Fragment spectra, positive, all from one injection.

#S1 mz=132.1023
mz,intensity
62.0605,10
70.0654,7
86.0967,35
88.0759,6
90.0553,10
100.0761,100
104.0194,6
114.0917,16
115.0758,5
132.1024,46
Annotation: Likely formula C6H13NO2 ([M+H]+, ion C6H14NO2+). Estimated probability 0.99. tR 6.7 min.
Possible structures for C6H13NO2 [M+H]+ (probability): Leucine, CC(C)CC(N)C(=O)O, p=0.13; NAE 4:0, CCCC(=O)NCCO, p=0.05; N-(2-hydroxyethyl)-2-methylpropanamide, CC(C)C(=O)NCCO, p=0.03; other, p=0.79
Fragment ions: 132.1024 C6H14NO2+ (precursor); 115.0758 C6H11O2+ (NH3 lost); 114.0917 C6H12NO+ (H2O lost); 100.0761 C5H10NO+ (CH4O lost); 90.0553 C3H8NO2+ (C3H6 lost); 88.0759 C4H10NO+ (C2H4O lost); 86.0967 C5H12N+ (CH2O2 lost); 70.0654 C4H8N+ (C2H6O2 lost); 62.0605 C2H8NO+ (C4H6O lost)

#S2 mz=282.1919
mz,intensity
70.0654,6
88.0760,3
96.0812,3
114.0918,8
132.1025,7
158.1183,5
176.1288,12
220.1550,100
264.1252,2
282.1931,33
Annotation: Composition C12H28NO6+; not identified further. Estimated probability 0.99. tR 6.8 min.
Fragment ions: 282.1931 C12H28NO6+ (precursor); 220.1550 C10H22NO4+ (C2H6O2 lost); 176.1288 C8H18NO3+; 132.1025 C6H14NO2+; 114.0918 C6H12NO+; 70.0654 C4H8N+

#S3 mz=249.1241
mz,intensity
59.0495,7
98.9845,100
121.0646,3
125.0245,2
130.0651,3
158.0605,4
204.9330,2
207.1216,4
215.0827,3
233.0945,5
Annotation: No annotation. tR 6.9 min.

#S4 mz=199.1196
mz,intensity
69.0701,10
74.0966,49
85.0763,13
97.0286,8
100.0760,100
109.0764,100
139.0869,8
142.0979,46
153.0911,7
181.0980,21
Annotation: Likely formula C8H14N4O2 ([M+H]+, ion C8H15N4O2+). Estimated probability 0.94. tR 7.0 min.
Possible structures for C8H14N4O2 [M+H]+ (probability): Mebicar, CN1C(=O)N(C)C2C1N(C)C(=O)N2C, p=0.06; CCN(CC)C(=O)Nc1nonc1C (in silico), p=0.04; other, p=0.90
Fragment ions: 142.0979 C6H12N3O+ (C2H3NO lost); 139.0869 C7H11N2O+ (CH4N2O lost); 109.0764 C6H9N2+ (C2H6N2O2 lost); 100.0760 C5H10NO+ (C3H5N3O lost); 97.0286 C5H5O2+; 85.0763 C4H9N2+; 74.0966 C4H12N+; 69.0701 C5H9+

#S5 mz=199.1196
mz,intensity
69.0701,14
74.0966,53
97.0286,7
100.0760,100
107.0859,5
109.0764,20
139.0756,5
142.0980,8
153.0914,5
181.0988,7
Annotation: Likely formula C8H14N4O2 ([M+H]+, ion C8H15N4O2+). Estimated probability 0.92. tR 7.0 min.
Fragment ions: 142.0980 C6H12N3O+ (C2H3NO lost); 109.0764 C6H9N2+ (C2H6N2O2 lost); 100.0760 C5H10NO+ (C3H5N3O lost); 97.0286 C5H5O2+; 74.0966 C4H12N+; 69.0701 C5H9+

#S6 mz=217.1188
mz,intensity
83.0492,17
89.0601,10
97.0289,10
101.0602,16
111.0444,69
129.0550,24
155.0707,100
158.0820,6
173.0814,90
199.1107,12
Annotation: Tentative composition C9H17N2O4+. Another ion of the same compound would help confirm this. Estimated probability 0.76. tR 7.2 min.
Fragment ions: 173.0814 C8H13O4+ (CH4N2 lost); 158.0820 C7H12NO3+ (C2H5NO lost); 155.0707 C8H11O3+ (CH6N2O lost); 129.0550 C6H9O3+ (C3H8N2O lost); 111.0444 C6H7O2+; 101.0602 C5H9O2+; 97.0289 C5H5O2+; 89.0601 C4H9O2+; 83.0492 C5H7O+

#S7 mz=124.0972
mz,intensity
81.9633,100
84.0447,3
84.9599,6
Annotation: Unknown. tR 7.4 min.

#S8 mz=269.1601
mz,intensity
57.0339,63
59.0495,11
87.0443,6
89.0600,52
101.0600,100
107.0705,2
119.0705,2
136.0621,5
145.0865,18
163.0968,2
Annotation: Likely formula C11H24O7 ([M+H]+, ion C11H25O7+). Estimated probability 0.99. tR 7.4 min.
Possible structures for C11H24O7 [M+H]+ (probability): 1,3-bis[2-(2-hydroxyethoxy)ethoxy]propan-2-ol, OCCOCCOCC(O)COCCOCCO, p=0.21; 2-[2-[2,3-bis(2-hydroxyethoxy)propoxy]ethoxy]ethanol, OCCOCCOCC(COCCO)OCCO, p=0.09; 2-[2-[1,3-bis(2-hydroxyethoxy)propan-2-yloxy]ethoxy]ethanol, OCCOCCOC(COCCO)COCCO, p=0.07; OCCOCCOCC(CO)OCCOCCO (in silico), p=0.03; other, p=0.60
Fragment ions: 145.0865 C7H13O3+; 101.0600 C5H9O2+; 89.0600 C4H9O2+; 87.0443 C4H7O2+; 59.0495 C3H7O+; 57.0339 C3H5O+

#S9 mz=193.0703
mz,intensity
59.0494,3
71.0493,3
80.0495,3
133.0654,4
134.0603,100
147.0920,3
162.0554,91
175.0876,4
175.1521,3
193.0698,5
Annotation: No annotation. tR 7.5 min.

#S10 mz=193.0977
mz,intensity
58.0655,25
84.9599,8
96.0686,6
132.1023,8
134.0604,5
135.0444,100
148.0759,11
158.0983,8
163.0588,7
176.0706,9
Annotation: Composition C10H13N2O2+; not identified further. Estimated probability 0.95. tR 7.5 min.
Fragment ions: 176.0706 C10H10NO2+ (NH3 lost); 148.0759 C9H10NO+ (CH3NO lost); 135.0444 C8H7O2+ (C2H6N2 lost); 134.0604 C8H8NO+ (C2H5NO lost); 58.0655 C3H8N+

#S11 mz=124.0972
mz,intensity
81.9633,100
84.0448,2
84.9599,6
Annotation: Unknown. tR 7.5 min.

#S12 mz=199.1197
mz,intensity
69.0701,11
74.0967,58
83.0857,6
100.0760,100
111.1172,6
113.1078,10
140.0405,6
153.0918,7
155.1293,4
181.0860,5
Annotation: Likely formula C8H14N4O2 ([M+H]+, ion C8H15N4O2+). Estimated probability 0.91. tR 7.9 min.
Fragment ions: 155.1293 C7H15N4+ (CO2 lost); 113.1078 C6H13N2+ (C2H2N2O2 lost); 100.0760 C5H10NO+ (C3H5N3O lost); 83.0857 C6H11+; 74.0967 C4H12N+; 69.0701 C5H9+

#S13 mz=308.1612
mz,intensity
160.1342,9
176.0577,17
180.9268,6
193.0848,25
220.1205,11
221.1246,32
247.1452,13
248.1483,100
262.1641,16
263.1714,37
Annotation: No confident match or formula. tR 7.9 min.

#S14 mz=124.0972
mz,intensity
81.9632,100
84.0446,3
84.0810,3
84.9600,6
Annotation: Not annotated. tR 7.9 min.

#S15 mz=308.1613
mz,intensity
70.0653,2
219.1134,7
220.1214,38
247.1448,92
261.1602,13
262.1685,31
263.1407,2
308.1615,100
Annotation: Level 4: C15H21N3O4 | [M+H]+. tR 8.0 min.
Fragment ions: 308.1615 C15H22N3O4+ (precursor); 247.1448 C14H19N2O2+ (CH3NO2 lost); 220.1214 C12H16N2O2+•; 219.1134 C12H15N2O2+ (C3H7NO2 lost)

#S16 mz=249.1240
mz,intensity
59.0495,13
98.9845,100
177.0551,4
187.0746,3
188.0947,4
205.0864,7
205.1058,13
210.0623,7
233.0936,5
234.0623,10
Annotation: Unassigned. tR 8.0 min.

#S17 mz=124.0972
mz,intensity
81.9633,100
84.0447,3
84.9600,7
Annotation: Unassigned. tR 8.0 min.

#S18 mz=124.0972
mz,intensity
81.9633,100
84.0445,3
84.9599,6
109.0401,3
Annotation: No confident match or formula. tR 8.1 min.

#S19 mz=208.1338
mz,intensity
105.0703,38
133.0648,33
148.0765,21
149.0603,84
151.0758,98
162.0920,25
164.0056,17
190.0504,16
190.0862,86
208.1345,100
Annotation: Composition C12H18NO2+; not identified further. Estimated probability 0.99. tR 8.2 min.
Fragment ions: 208.1345 C12H18NO2+ (precursor); 162.0920 C10H12NO+ (C2H6O lost); 151.0758 C9H11O2+ (C3H7N lost); 149.0603 C9H9O2+ (C3H9N lost); 148.0765 C9H10NO+ (C3H8O lost); 133.0648 C9H9O+ (C3H9NO lost); 105.0703 C8H9+

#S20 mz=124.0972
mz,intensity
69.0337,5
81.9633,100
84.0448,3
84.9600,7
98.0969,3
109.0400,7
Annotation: No confident match or formula. tR 8.2 min.

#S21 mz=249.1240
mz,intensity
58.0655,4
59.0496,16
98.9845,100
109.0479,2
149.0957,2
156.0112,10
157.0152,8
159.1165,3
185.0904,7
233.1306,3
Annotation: Unknown. tR 8.2 min.

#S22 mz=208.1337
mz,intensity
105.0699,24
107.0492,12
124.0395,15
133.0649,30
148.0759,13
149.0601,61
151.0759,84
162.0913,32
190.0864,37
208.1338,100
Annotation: Composition C12H18NO2+; not identified further. Estimated probability 0.99. tR 8.3 min.
Fragment ions: 208.1338 C12H18NO2+ (precursor); 162.0913 C10H12NO+ (C2H6O lost); 151.0759 C9H11O2+ (C3H7N lost); 149.0601 C9H9O2+ (C3H9N lost); 148.0759 C9H10NO+ (C3H8O lost); 133.0649 C9H9O+ (C3H9NO lost); 124.0395 C6H6NO2+ (C6H12 lost); 107.0492 C7H7O+; 105.0699 C8H9+

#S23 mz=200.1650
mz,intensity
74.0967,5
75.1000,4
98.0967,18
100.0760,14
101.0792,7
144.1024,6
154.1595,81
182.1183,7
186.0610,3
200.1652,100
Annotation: Likely formula C11H21NO2 ([M+H]+, ion C11H22NO2+). Estimated probability 0.96. tR 8.4 min.
Fragment ions: 200.1652 C11H22NO2+ (precursor); 154.1595 C10H20N+ (CH2O2 lost); 144.1024 C7H14NO2+ (C4H8 lost); 100.0760 C5H10NO+; 98.0967 C6H12N+; 74.0967 C4H12N+

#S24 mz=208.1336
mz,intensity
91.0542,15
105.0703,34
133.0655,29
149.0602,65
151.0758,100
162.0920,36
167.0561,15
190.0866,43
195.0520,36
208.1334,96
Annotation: Composition C12H18NO2+; not identified further. Estimated probability 0.99. tR 8.5 min.
Fragment ions: 208.1334 C12H18NO2+ (precursor); 162.0920 C10H12NO+ (C2H6O lost); 151.0758 C9H11O2+ (C3H7N lost); 149.0602 C9H9O2+ (C3H9N lost); 133.0655 C9H9O+ (C3H9NO lost); 105.0703 C8H9+; 91.0542 C7H7+

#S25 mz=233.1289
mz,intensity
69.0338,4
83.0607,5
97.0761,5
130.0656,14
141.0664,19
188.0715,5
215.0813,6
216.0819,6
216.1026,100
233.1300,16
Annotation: Likely formula C13H16N2O2 ([M+H]+, ion C13H17N2O2+). Estimated probability 0.88. tR 8.6 min.
Fragment ions: 233.1300 C13H17N2O2+ (precursor); 216.1026 C13H14NO2+ (NH3 lost); 188.0715 C11H10NO2+ (C2H7N lost); 141.0664 C6H9N2O2+ (C7H8 lost); 130.0656 C9H8N+; 97.0761 C5H9N2+; 83.0607 C4H7N2+; 69.0338 C4H5O+

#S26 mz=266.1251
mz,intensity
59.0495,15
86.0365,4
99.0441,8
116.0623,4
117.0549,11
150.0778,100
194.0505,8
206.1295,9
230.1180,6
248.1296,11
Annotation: Likely formula C11H15N5O3 ([M+H]+, ion C11H16N5O3+). Estimated probability 0.96. tR 8.9 min.
Possible structures for C11H15N5O3 [M+H]+ (probability): N6-Methyl-deoxyadenosine, CNc1ncnc2c1ncn2C1CC(O)C(CO)O1, p=0.25; C=C1NC(N)=Nc2c1ncn2C1CC(O)C(CO)O1, p=0.03; other, p=0.72
Fragment ions: 150.0778 C6H8N5+; 117.0549 C5H9O3+; 99.0441 C5H7O2+; 59.0495 C3H7O+

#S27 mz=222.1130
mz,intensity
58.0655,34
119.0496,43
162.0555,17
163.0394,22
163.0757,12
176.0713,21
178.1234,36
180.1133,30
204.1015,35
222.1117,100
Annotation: Composition C12H16NO3+; not identified further. Estimated probability 0.99. tR 9.0 min.
Fragment ions: 222.1117 C12H16NO3+ (precursor); 178.1234 C11H16NO+ (CO2 lost); 176.0713 C10H10NO2+ (C2H6O lost); 163.0757 C10H11O2+ (C2H5NO lost); 163.0394 C9H7O3+ (C3H9N lost); 162.0555 C9H8NO2+ (C3H8O lost); 119.0496 C8H7O+; 58.0655 C3H8N+

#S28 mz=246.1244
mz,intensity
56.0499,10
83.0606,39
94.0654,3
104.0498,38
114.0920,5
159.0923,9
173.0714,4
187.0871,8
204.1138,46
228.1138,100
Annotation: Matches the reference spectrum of 4-Acetamidoantipyrine. Formula C13H15N3O2, ion [M+H]+, structure c1ccccc1-n1c(=O)c(NC(C)=O)c(C)n1C. tR 9.1 min.
Fragment ions: 228.1138 C13H14N3O+ (H2O lost); 204.1138 C11H14N3O+ (C2H2O lost); 187.0871 C11H11N2O+ from *c1c(C)n(C)n(-c2ccccc2)c1=O; 173.0714 C10H9N2O+ (C3H7NO lost); 159.0923 C10H11N2+ (C3H5NO2 lost); 104.0498 C7H6N+; 94.0654 C6H8N+; 83.0606 C4H7N2+; 56.0499 C3H6N+

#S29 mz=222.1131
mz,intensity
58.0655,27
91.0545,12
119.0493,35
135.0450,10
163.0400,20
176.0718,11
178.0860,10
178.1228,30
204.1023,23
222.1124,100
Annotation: Composition C12H16NO3+; not identified further. Estimated probability 0.99. tR 9.1 min.
Fragment ions: 222.1124 C12H16NO3+ (precursor); 204.1023 C12H14NO2+ (H2O lost); 178.1228 C11H16NO+ (CO2 lost); 178.0860 C10H12NO2+ (C2H4O lost); 176.0718 C10H10NO2+ (C2H6O lost); 163.0400 C9H7O3+ (C3H9N lost); 135.0450 C8H7O2+ (C4H9NO lost); 119.0493 C8H7O+; 91.0545 C7H7+; 58.0655 C3H8N+

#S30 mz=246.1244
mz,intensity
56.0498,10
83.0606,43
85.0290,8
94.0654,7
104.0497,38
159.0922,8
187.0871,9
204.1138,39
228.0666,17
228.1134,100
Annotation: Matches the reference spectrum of 4-Acetamidoantipyrine. Formula C13H15N3O2, ion [M+H]+, structure c1(NC(C)=O)c(C)n(C)n(-c2ccccc2)c1=O. tR 9.2 min.
Fragment ions: 228.1134 C13H14N3O+ (H2O lost); 204.1138 C11H14N3O+ (C2H2O lost); 187.0871 C11H11N2O+ from *c1c(C)n(C)n(-c2ccccc2)c1=O; 159.0922 C10H11N2+ (C3H5NO2 lost); 104.0497 C7H6N+; 94.0654 C6H8N+; 83.0606 C4H7N2+; 56.0498 C3H6N+

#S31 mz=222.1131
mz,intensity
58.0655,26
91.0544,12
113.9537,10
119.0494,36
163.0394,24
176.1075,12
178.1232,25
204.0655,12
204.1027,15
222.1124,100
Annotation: Composition C12H16NO3+; not identified further. Estimated probability 0.99. tR 9.2 min.
Fragment ions: 222.1124 C12H16NO3+ (precursor); 204.1027 C12H14NO2+ (H2O lost); 178.1232 C11H16NO+ (CO2 lost); 176.1075 C11H14NO+ (CH2O2 lost); 163.0394 C9H7O3+ (C3H9N lost); 119.0494 C8H7O+; 91.0544 C7H7+; 58.0655 C3H8N+

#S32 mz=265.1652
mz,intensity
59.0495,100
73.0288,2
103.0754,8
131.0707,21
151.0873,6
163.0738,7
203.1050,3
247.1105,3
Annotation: Likely formula C12H24O6 ([M+H]+, ion C12H25O6+). Estimated probability 0.95. tR 9.2 min.
Fragment ions: 131.0707 C6H11O3+; 103.0754 C5H11O2+; 59.0495 C3H7O+

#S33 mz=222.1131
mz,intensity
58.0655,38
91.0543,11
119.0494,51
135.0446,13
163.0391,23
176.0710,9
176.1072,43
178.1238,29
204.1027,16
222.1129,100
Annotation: Likely formula C12H15NO3 ([M+H]+, ion C12H16NO3+). Estimated probability 0.71. tR 9.3 min.
Fragment ions: 222.1129 C12H16NO3+ (precursor); 204.1027 C12H14NO2+ (H2O lost); 178.1238 C11H16NO+ (CO2 lost); 176.1072 C11H14NO+ (CH2O2 lost); 176.0710 C10H10NO2+ (C2H6O lost); 163.0391 C9H7O3+ (C3H9N lost); 135.0446 C8H7O2+ (C4H9NO lost); 119.0494 C8H7O+; 91.0543 C7H7+; 58.0655 C3H8N+

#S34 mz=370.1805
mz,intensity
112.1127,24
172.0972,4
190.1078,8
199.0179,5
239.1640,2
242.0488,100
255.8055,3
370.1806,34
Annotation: [M+H]+ of C17H27N3O4S: Amisulpride, CCN1CCCC1CNC(=O)c1cc(S(=O)(=O)CC)c(N)cc1OC. Estimated probability 0.90. tR 9.3 min.
Possible structures for C17H27N3O4S [M+H]+ (probability): Amisulpride, CCN1CCCC1CNC(=O)c1cc(S(=O)(=O)CC)c(N)cc1OC, p=0.90; other, p=0.10
Fragment ions: 370.1806 C17H28N3O4S+ (precursor); 242.0488 C10H12NO4S+ from *C(=O)c1cc(S(=O)(=O)CC)c(N)cc1OC; 190.1078 C8H16NO4+; 172.0972 C8H14NO3+; 112.1127 C7H14N+ from *CC1CCCN1CC

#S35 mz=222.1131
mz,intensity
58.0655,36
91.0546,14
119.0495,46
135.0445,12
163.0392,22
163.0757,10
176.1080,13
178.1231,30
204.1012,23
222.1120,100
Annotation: Composition C12H16NO3+; not identified further. Estimated probability 0.99. tR 9.3 min.
Fragment ions: 222.1120 C12H16NO3+ (precursor); 178.1231 C11H16NO+ (CO2 lost); 176.1080 C11H14NO+ (CH2O2 lost); 163.0757 C10H11O2+ (C2H5NO lost); 163.0392 C9H7O3+ (C3H9N lost); 135.0445 C8H7O2+ (C4H9NO lost); 119.0495 C8H7O+; 91.0546 C7H7+; 58.0655 C3H8N+

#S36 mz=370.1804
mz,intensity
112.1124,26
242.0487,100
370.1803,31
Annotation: Amisulpride, C17H27N3O4S, [M+H]+, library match (level 2). SMILES CCN1CCCC1CNC(=O)c1cc(S(=O)(=O)CC)c(N)cc1OC. tR 9.3 min.
Fragment ions: 370.1803 C17H28N3O4S+ (precursor); 242.0487 C10H12NO4S+ from *C(=O)c1cc(S(=O)(=O)CC)c(N)cc1OC; 112.1124 C7H14N+ from *CC1CCCN1CC

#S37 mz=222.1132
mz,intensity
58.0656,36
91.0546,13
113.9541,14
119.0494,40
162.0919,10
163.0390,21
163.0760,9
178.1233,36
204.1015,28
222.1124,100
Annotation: Composition C12H16NO3+; not identified further. Estimated probability 0.99. tR 9.4 min.
Fragment ions: 222.1124 C12H16NO3+ (precursor); 204.1015 C12H14NO2+ (H2O lost); 178.1233 C11H16NO+ (CO2 lost); 163.0760 C10H11O2+ (C2H5NO lost); 163.0390 C9H7O3+ (C3H9N lost); 162.0919 C10H12NO+ (C2H4O2 lost); 119.0494 C8H7O+; 91.0546 C7H7+; 58.0656 C3H8N+

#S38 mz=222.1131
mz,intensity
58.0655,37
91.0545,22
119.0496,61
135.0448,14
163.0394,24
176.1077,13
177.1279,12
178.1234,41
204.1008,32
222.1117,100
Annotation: Composition C12H16NO3+; not identified further. Estimated probability 0.99. tR 9.5 min.
Fragment ions: 222.1117 C12H16NO3+ (precursor); 178.1234 C11H16NO+ (CO2 lost); 176.1077 C11H14NO+ (CH2O2 lost); 163.0394 C9H7O3+ (C3H9N lost); 135.0448 C8H7O2+ (C4H9NO lost); 119.0496 C8H7O+; 91.0545 C7H7+; 58.0655 C3H8N+

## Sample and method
Instrument: Q Exactive
Preparation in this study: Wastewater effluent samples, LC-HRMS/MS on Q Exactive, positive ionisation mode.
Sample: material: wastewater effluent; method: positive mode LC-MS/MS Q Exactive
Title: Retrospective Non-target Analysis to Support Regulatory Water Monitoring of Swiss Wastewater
